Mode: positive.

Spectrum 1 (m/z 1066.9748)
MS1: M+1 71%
81.0701 35 C6H9+
91.9530 74
95.0858 55 C7H11+
108.0355 15
111.1062 17
135.1166 18 C10H15+
242.2275 20
263.2384 34 C18H31O+
350.3499 19
458.0515 19
599.5057 54 C39H67O4+
769.7100 100 C51H93O4+
803.9355 22
Result: Ion formula probably C69H128NO6+. Retention time: 22.3 min. Energy setting: 27.5.

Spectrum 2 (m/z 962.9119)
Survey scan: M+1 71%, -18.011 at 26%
67.0548 17 C5H7+
69.0702 26 C5H9+
71.0858 38 C5H11+
81.0702 40 C6H9+
83.0857 36 C6H11+
85.1015 34 C6H13+
91.9509 38
95.0859 69 C7H11+
97.1015 48 C7H13+
109.1015 40 C8H13+
111.1177 16 C8H15+
121.1017 9 C9H13+
123.1173 24 C9H15+
135.1176 11 C10H15+
137.1335 12 C10H17+
151.1487 10 C11H19+
265.2541 16 C18H33O+
577.5215 79 C37H69O4+
605.5513 47 C39H73O4+
661.6147 48 C43H81O4+
663.6299 100 C43H83O4+
689.6477 64 C45H85O4+
Result: Lipid: TG 58:1 (C61H116O6, [M+NH4]+). Retention time: 22.4 min. Energy setting: 27.5.

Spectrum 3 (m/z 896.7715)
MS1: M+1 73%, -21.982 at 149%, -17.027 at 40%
66.0772 18
71.0856 21 C5H11+
81.0703 55 C6H9+
91.9529 82
95.0858 38 C7H11+
102.0042 20
216.9232 21
226.9521 37
514.8368 23
575.5038 23 C37H67O4+
599.5108 100
804.5526 22
Result: The ion is C57H102NO6+. Class: Glycerolipids. Retention time: 22.4 min. Energy setting: 27.5.

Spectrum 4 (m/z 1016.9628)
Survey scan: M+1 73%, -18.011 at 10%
71.0856 27 C5H11+
81.0700 67 C6H9+
83.0858 36 C6H11+
85.1015 27 C6H13+
91.9522 19
95.0859 79 C7H11+
97.1016 46 C7H13+
109.1017 43 C8H13+
111.1172 22 C8H15+
123.1171 31 C9H15+
135.1173 16 C10H15+
137.1327 12 C10H17+
263.2375 12 C18H31O+
361.3848 11 C26H49+
576.2518 11
603.5327 41 C39H71O4+
631.5635 33 C41H75O4+
659.5986 100 C43H79O4+
687.6254 37
715.6587 16 C47H87O4+
717.6794 68 C47H89O4+
719.6939 94 C47H91O4+
Result: Level 3: TG 62:2 | C65H122O6 | [M+NH4]+. Retention time: 22.6 min. Energy setting: 27.5.

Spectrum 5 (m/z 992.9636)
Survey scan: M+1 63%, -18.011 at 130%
71.0860 70 C5H11+
83.0862 56 C6H11+
85.1017 80 C6H13+
91.9524 65
95.0860 65 C7H11+
97.1019 52 C7H13+
100.9356 42
111.1175 44 C8H15+
112.0663 40
467.5212 39 C32H67O+
635.5967 100 C41H79O4+
663.6345 68 C43H83O4+
691.6675 67
719.6872 90
Result: triacylglycerol; TG 60:0; C63H122O6; [M+NH4]+. Retention time: 22.9 min. Energy setting: 27.5.

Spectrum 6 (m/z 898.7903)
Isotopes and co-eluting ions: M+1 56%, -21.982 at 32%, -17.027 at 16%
67.0547 30 C5H7+
76.9812 14
79.0546 12 C6H7+
81.0701 56 C6H9+
83.0860 20 C6H11+
91.9484 38
91.9543 35
95.0860 54 C7H11+
97.1013 17 C7H13+
101.0600 12 C5H9O2+
109.1016 23 C8H13+
123.1171 25 C9H15+
194.8704 13
262.8600 13
263.2386 20 C18H31O+
265.2557 15
592.5426 15
599.4960 63 C38H65NO4+•
601.5182 100 C39H69O4+
Result: The ion is C57H104NO6+. Class: Glycerolipids. Retention time: 23.1 min. Energy setting: 27.5.

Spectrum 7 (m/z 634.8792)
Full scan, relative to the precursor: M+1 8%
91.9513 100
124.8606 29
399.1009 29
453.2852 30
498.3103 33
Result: No confident match or formula. Retention time: 23.6 min. Energy setting: 27.5.

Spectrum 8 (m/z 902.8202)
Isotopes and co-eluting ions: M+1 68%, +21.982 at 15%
67.0547 19 C5H7+
83.0859 17 C6H11+
91.9505 38
95.0858 29 C7H11+
135.1169 18 C10H15+
146.0283 18
173.1985 20
279.2683 19 C19H35O+
430.9911 19
582.8574 20
603.5397 100 C39H71O4+
725.7272 21
773.4469 22
Result: The ion is C57H108NO6+. Class: Glycerolipids. Retention time: 24.2 min. Energy setting: 27.5.

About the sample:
Sample origin: Mus musculus
Acquired on: Thermo Q Exactive Orbitrap
Study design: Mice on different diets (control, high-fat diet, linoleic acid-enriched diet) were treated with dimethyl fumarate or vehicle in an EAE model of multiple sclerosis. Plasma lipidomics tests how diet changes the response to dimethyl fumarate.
Sample metadata: material: blood plasma; medium: high-fat diet; treatment: vehicle; diet: HFD; sample source: Plasma
Data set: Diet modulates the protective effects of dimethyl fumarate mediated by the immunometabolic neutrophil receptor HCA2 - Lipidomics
